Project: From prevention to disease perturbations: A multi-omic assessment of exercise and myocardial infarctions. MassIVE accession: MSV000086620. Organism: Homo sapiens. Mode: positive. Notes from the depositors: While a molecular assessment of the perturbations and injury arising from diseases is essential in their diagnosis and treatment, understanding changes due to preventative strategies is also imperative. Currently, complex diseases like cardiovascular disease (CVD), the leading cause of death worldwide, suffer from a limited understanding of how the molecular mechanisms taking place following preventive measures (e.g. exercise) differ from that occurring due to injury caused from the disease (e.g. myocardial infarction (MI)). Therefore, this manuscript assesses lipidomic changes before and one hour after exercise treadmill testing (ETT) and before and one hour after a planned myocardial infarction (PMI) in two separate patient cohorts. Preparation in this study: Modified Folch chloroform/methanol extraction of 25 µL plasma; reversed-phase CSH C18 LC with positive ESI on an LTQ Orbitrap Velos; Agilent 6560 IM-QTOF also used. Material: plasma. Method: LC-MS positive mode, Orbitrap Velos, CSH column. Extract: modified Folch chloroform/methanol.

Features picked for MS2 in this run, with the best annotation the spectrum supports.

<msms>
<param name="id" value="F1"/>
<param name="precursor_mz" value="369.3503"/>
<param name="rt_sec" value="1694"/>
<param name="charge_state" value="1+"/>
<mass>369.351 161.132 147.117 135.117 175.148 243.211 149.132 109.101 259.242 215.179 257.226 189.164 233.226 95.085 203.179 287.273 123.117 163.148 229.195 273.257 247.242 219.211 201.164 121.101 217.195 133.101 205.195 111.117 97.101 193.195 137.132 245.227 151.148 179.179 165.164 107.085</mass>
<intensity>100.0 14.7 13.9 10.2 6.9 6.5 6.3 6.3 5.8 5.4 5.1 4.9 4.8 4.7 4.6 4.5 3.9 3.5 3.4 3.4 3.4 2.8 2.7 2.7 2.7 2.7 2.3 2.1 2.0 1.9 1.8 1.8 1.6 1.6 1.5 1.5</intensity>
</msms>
Ion formula C27H45+; adduct and structure open.
Peak assignments: 369.351: C27H45+ (precursor); 287.273: C21H35+; 273.257: C20H33+; 259.242: C19H31+; 257.226: C19H29+; 247.242: C18H31+; 245.227: C18H29+; 243.211: C18H27+; 233.226: C17H29+; 229.195: C17H25+; 219.211: C16H27+; 217.195: C16H25+; 215.179: C16H23+; 205.195: C15H25+; 203.179: C15H23+; 201.164: C15H21+; 193.195: C14H25+; 189.164: C14H21+; 179.179: C13H23+; 175.148: C13H19+; 165.164: C12H21+; 163.148: C12H19+; 161.132: C12H17+; 151.148: C11H19+; 149.132: C11H17+; 147.117: C11H15+; 137.132: C10H17+; 135.117: C10H15+; 133.101: C10H13+; 123.117: C9H15+; 121.101: C9H13+; 111.117: C8H15+; 109.101: C8H13+; 107.085: C8H11+; 97.101: C7H13+; 95.085: C7H11+

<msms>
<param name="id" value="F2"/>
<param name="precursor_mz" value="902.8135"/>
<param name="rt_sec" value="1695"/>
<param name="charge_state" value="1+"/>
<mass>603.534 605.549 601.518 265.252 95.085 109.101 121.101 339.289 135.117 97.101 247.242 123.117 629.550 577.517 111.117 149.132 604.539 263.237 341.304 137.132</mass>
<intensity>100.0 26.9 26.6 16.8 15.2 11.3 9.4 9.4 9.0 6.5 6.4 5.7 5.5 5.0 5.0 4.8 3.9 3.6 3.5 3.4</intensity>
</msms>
triacylglycerol; TG 54:3; C57H104O6; [M+NH4]+.
Peak assignments: 629.550: C41H73O4+; 605.549: C39H73O4+; 603.534: C39H71O4+; 601.518: C39H69O4+; 577.517: C37H69O4+; 339.289: C21H39O3+; 265.252: C18H33O+; 247.242: C18H31+; 149.132: C11H17+; 135.117: C10H15+; 123.117: C9H15+; 121.101: C9H13+; 111.117: C8H15+; 109.101: C8H13+; 97.101: C7H13+; 95.085: C7H11+

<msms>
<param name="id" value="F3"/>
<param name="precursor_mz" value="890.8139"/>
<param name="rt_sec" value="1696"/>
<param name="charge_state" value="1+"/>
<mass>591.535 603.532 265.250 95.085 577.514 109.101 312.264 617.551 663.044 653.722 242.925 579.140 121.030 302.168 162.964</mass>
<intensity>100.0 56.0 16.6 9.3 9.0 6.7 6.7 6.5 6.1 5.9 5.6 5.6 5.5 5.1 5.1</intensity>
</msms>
Level 3: TG 53:2 | C56H104O6 | [M+NH4]+.
Peak assignments: 617.551: C40H73O4+; 603.532: C39H71O4+; 591.535: C38H71O4+; 109.101: C8H13+; 95.085: C7H11+

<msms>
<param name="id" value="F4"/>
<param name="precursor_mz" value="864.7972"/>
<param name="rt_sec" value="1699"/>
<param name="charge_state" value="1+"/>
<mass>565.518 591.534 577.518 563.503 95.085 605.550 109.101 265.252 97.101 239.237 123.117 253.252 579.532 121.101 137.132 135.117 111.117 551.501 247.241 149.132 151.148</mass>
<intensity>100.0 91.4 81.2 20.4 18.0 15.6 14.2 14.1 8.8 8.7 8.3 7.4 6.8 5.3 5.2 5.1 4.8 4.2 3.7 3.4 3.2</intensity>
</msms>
Level 3: TG 51:1 | C54H102O6 | [M+NH4]+.
Peak assignments: 605.550: C39H73O4+; 591.534: C38H71O4+; 579.532: C37H71O4+; 577.518: C37H69O4+; 565.518: C36H69O4+; 563.503: C36H67O4+; 551.501: C35H67O4+; 265.252: C18H33O+; 253.252: C17H33O+; 239.237: C16H31O+; 137.132: C10H17+; 135.117: C10H15+; 123.117: C9H15+; 121.101: C9H13+; 111.117: C8H15+; 109.101: C8H13+; 97.101: C7H13+; 95.085: C7H11+

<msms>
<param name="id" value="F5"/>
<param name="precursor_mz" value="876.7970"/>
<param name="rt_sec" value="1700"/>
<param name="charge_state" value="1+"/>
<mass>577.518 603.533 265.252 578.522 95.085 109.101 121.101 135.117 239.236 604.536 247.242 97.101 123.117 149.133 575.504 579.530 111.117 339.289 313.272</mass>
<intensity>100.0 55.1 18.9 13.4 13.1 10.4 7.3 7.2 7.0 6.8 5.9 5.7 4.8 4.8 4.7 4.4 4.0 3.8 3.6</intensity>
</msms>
Level 3: TG 52:2 | C55H102O6 | [M+NH4]+.
Peak assignments: 603.533: C39H71O4+; 577.518: C37H69O4+; 575.504: C37H67O4+; 265.252: C18H33O+; 247.242: C18H31+; 239.236: C16H31O+; 149.133: C11H17+; 135.117: C10H15+; 123.117: C9H15+; 121.101: C9H13+; 111.117: C8H15+; 109.101: C8H13+; 97.101: C7H13+; 95.085: C7H11+

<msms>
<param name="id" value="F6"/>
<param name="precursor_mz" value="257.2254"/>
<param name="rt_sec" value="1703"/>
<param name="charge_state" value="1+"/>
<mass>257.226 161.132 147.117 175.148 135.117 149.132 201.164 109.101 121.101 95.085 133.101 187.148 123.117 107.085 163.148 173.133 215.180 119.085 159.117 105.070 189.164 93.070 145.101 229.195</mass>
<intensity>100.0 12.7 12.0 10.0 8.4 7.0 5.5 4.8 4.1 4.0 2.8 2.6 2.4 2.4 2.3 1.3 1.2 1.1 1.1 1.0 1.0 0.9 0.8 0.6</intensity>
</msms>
Ion formula C19H29+; adduct and structure open.
Peak assignments: 257.226: C19H29+ (precursor); 229.195: C17H25+; 215.180: C16H23+; 201.164: C15H21+; 189.164: C14H21+; 187.148: C14H19+; 175.148: C13H19+; 173.133: C13H17+; 163.148: C12H19+; 161.132: C12H17+; 159.117: C12H15+; 149.132: C11H17+; 147.117: C11H15+; 145.101: C11H13+; 135.117: C10H15+; 133.101: C10H13+; 123.117: C9H15+; 121.101: C9H13+; 119.085: C9H11+; 109.101: C8H13+; 107.085: C8H11+; 105.070: C8H9+; 95.085: C7H11+; 93.070: C7H9+

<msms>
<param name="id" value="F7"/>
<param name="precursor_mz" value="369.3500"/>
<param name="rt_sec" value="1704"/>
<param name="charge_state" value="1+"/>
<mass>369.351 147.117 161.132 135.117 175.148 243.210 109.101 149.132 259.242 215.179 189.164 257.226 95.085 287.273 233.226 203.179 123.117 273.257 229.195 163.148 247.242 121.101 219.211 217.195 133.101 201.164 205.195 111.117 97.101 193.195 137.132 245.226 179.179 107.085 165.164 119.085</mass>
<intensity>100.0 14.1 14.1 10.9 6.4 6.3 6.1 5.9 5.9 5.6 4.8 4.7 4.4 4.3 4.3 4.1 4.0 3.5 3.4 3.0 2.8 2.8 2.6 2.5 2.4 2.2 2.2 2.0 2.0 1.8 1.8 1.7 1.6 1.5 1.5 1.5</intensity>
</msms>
Ion formula C27H45+; adduct and structure open.
Peak assignments: 369.351: C27H45+ (precursor); 287.273: C21H35+; 273.257: C20H33+; 259.242: C19H31+; 257.226: C19H29+; 247.242: C18H31+; 245.226: C18H29+; 243.210: C18H27+; 233.226: C17H29+; 229.195: C17H25+; 219.211: C16H27+; 217.195: C16H25+; 215.179: C16H23+; 205.195: C15H25+; 203.179: C15H23+; 201.164: C15H21+; 193.195: C14H25+; 189.164: C14H21+; 179.179: C13H23+; 175.148: C13H19+; 165.164: C12H21+; 163.148: C12H19+; 161.132: C12H17+; 149.132: C11H17+; 147.117: C11H15+; 137.132: C10H17+; 135.117: C10H15+; 133.101: C10H13+; 123.117: C9H15+; 121.101: C9H13+; 119.085: C9H11+; 111.117: C8H15+; 109.101: C8H13+; 107.085: C8H11+; 97.101: C7H13+; 95.085: C7H11+

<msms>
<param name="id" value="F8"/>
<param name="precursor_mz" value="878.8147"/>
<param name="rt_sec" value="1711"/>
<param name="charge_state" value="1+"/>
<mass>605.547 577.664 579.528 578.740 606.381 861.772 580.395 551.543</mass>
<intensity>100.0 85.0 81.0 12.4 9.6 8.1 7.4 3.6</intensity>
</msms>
Likely formula C55H104O6 ([M+NH4]+, ion C55H108NO6+).
Peak assignments: 605.547: C39H73O4+; 577.664: C41H85+

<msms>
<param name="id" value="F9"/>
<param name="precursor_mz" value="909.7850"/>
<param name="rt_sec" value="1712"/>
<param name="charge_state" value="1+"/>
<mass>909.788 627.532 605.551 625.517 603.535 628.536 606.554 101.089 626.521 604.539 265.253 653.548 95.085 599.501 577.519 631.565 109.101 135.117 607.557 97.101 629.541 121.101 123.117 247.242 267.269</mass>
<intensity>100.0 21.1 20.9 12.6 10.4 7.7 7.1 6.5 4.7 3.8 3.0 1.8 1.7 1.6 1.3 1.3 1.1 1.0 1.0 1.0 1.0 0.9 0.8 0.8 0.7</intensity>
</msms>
Likely formula C57H106O6 ([M+Na]+, ion C57H106NaO6+).
Peak assignments: 909.788: C57H106NaO6+ (precursor); 653.548: C41H74NaO4+; 625.517: C39H70NaO4+; 605.551: C39H73O4+; 603.535: C39H71O4+; 577.519: C37H69O4+; 265.253: C18H33O+; 135.117: C10H15+; 121.101: C9H13+; 109.101: C8H13+; 97.101: C7H13+; 95.085: C7H11+

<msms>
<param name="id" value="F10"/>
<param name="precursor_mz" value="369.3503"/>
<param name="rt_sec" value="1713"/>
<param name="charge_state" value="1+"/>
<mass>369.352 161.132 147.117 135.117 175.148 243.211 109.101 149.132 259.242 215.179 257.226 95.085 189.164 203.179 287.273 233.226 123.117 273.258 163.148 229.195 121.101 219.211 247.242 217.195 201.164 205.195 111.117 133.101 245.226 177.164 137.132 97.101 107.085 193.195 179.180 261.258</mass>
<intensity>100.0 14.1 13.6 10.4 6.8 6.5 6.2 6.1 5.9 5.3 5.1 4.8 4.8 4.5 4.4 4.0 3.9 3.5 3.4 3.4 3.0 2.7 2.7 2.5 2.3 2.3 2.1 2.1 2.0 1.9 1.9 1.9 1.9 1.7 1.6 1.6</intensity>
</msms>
Ion formula C27H45+; adduct and structure open. Class: Steroids and steroid derivatives.
Peak assignments: 369.352: C27H45+ (precursor); 287.273: C21H35+; 273.258: C20H33+; 261.258: C19H33+; 259.242: C19H31+; 257.226: C19H29+; 247.242: C18H31+; 245.226: C18H29+; 243.211: C18H27+; 233.226: C17H29+; 229.195: C17H25+; 219.211: C16H27+; 217.195: C16H25+; 215.179: C16H23+; 205.195: C15H25+; 203.179: C15H23+; 201.164: C15H21+; 193.195: C14H25+; 189.164: C14H21+; 179.180: C13H23+; 177.164: C13H21+; 175.148: C13H19+; 163.148: C12H19+; 161.132: C12H17+; 149.132: C11H17+; 147.117: C11H15+; 137.132: C10H17+; 135.117: C10H15+; 133.101: C10H13+; 123.117: C9H15+; 121.101: C9H13+; 111.117: C8H15+; 109.101: C8H13+; 107.085: C8H11+; 97.101: C7H13+; 95.085: C7H11+

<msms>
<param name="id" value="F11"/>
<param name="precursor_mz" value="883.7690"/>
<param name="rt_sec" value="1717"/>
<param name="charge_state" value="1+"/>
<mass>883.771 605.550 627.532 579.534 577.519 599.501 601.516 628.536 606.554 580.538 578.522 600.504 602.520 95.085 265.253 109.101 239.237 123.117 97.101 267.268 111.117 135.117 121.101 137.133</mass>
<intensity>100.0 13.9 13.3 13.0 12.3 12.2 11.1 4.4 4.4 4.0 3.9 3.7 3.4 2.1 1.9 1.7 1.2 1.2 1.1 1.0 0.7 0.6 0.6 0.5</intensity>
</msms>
Likely formula C55H104O6 ([M+Na]+, ion C55H104NaO6+). Class: Glycerolipids.
Peak assignments: 883.771: C55H104NaO6+ (precursor); 627.532: C39H72NaO4+; 605.550: C39H73O4+; 599.501: C37H68NaO4+; 577.519: C37H69O4+; 267.268: C18H35O+; 265.253: C18H33O+; 239.237: C16H31O+; 135.117: C10H15+; 123.117: C9H15+; 121.101: C9H13+; 111.117: C8H15+; 109.101: C8H13+; 97.101: C7H13+; 95.085: C7H11+

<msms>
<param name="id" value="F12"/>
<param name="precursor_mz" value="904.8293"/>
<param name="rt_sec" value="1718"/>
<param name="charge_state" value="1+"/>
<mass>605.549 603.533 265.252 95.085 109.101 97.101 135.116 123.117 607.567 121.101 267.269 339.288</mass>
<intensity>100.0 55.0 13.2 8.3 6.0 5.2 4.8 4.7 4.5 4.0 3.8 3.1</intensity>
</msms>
Lipid: TG 54:2 (C57H106O6, [M+NH4]+). Sum composition; the individual chains are not resolved.
Peak assignments: 607.567: C39H75O4+; 605.549: C39H73O4+; 603.533: C39H71O4+; 265.252: C18H33O+; 135.116: C10H15+; 123.117: C9H15+; 109.101: C8H13+; 97.101: C7H13+; 95.085: C7H11+

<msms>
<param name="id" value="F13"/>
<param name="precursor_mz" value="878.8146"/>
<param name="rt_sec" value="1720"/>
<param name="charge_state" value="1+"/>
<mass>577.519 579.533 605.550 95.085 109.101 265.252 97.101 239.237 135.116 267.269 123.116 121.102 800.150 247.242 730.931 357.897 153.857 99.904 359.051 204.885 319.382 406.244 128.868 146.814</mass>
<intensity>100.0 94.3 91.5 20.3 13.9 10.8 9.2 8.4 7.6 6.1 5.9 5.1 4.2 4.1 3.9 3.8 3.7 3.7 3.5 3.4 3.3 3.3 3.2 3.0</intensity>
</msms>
triacylglycerol; TG 52:1; C55H104O6; [M+NH4]+.
Peak assignments: 605.550: C39H73O4+; 579.533: C37H71O4+; 577.519: C37H69O4+; 265.252: C18H33O+; 247.242: C18H31+; 239.237: C16H31O+; 135.116: C10H15+; 123.116: C9H15+; 121.102: C9H13+; 109.101: C8H13+; 97.101: C7H13+; 95.085: C7H11+

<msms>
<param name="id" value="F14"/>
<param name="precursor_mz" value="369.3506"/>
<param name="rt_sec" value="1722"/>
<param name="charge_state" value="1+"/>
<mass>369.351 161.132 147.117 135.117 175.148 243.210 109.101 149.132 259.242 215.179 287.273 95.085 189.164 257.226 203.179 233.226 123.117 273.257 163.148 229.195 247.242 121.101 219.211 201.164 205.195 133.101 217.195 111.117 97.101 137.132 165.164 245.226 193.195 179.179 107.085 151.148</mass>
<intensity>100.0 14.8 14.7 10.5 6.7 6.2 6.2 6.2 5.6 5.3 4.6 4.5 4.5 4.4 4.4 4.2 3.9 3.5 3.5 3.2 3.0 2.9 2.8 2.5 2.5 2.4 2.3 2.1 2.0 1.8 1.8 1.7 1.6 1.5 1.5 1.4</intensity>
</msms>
Ion formula C27H45+; adduct and structure open.
Peak assignments: 369.351: C27H45+ (precursor); 287.273: C21H35+; 273.257: C20H33+; 259.242: C19H31+; 257.226: C19H29+; 247.242: C18H31+; 245.226: C18H29+; 243.210: C18H27+; 233.226: C17H29+; 229.195: C17H25+; 219.211: C16H27+; 217.195: C16H25+; 215.179: C16H23+; 205.195: C15H25+; 203.179: C15H23+; 201.164: C15H21+; 193.195: C14H25+; 189.164: C14H21+; 179.179: C13H23+; 175.148: C13H19+; 165.164: C12H21+; 163.148: C12H19+; 161.132: C12H17+; 151.148: C11H19+; 149.132: C11H17+; 147.117: C11H15+; 137.132: C10H17+; 135.117: C10H15+; 133.101: C10H13+; 123.117: C9H15+; 121.101: C9H13+; 111.117: C8H15+; 109.101: C8H13+; 107.085: C8H11+; 97.101: C7H13+; 95.085: C7H11+

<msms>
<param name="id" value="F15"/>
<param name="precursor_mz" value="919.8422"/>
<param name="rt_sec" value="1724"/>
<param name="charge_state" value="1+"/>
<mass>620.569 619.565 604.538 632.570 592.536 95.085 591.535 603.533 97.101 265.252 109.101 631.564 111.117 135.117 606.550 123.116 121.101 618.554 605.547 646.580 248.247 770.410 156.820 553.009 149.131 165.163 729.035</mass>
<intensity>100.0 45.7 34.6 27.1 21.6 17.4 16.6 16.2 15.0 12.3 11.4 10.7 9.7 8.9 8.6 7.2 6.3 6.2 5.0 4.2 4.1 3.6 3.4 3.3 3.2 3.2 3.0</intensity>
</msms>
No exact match. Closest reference: TG 53:2 ([M+NH4]+ 890.8171), shifted by +29.0265 (+CH3N). Likely C57H107NO6, observed as [M+NH4]+. The link is tentative.
Peak assignments: 619.565: C40H75O4+; 603.533: C39H71O4+; 591.535: C38H71O4+; 265.252: C18H33O+; 149.131: C11H17+; 135.117: C10H15+; 123.116: C9H15+; 121.101: C9H13+; 111.117: C8H15+; 109.101: C8H13+; 97.101: C7H13+; 95.085: C7H11+

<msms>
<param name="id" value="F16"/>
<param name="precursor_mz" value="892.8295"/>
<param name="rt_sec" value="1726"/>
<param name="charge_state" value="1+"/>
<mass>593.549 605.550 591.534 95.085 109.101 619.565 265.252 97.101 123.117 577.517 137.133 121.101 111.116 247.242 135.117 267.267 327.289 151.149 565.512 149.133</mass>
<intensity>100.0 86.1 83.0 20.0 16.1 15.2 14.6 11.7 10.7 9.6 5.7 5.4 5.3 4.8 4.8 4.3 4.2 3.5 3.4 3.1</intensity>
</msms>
triacylglycerol; TG 53:1; C56H106O6; [M+NH4]+.
Peak assignments: 619.565: C40H75O4+; 605.550: C39H73O4+; 593.549: C38H73O4+; 591.534: C38H71O4+; 577.517: C37H69O4+; 327.289: C20H39O3+; 267.267: C18H35O+; 265.252: C18H33O+; 247.242: C18H31+; 137.133: C10H17+; 135.117: C10H15+; 123.117: C9H15+; 121.101: C9H13+; 111.116: C8H15+; 109.101: C8H13+; 97.101: C7H13+; 95.085: C7H11+

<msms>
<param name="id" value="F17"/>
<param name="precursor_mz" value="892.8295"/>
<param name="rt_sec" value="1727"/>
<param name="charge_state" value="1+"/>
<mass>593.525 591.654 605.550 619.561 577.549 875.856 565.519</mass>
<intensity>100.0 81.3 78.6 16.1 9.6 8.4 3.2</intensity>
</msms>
Lipid: TG 53:1 (C56H106O6, [M+NH4]+).
Peak assignments: 605.550: C39H73O4+

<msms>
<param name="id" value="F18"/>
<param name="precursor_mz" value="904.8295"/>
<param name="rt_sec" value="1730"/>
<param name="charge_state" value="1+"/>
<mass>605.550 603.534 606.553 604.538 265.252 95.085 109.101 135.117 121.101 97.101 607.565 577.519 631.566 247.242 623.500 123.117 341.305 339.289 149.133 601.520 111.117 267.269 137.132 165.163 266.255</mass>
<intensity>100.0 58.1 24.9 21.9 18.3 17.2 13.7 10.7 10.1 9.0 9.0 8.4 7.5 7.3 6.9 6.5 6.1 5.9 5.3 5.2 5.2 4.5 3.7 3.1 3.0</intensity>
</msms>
Level 3: TG 54:2 | C57H106O6 | [M+NH4]+. Sum composition; the individual chains are not resolved.
Peak assignments: 631.566: C41H75O4+; 607.565: C39H75O4+; 605.550: C39H73O4+; 603.534: C39H71O4+; 577.519: C37H69O4+; 341.305: C21H41O3+; 339.289: C21H39O3+; 267.269: C18H35O+; 265.252: C18H33O+; 247.242: C18H31+; 149.133: C11H17+; 135.117: C10H15+; 123.117: C9H15+; 121.101: C9H13+; 111.117: C8H15+; 109.101: C8H13+; 97.101: C7H13+; 95.085: C7H11+
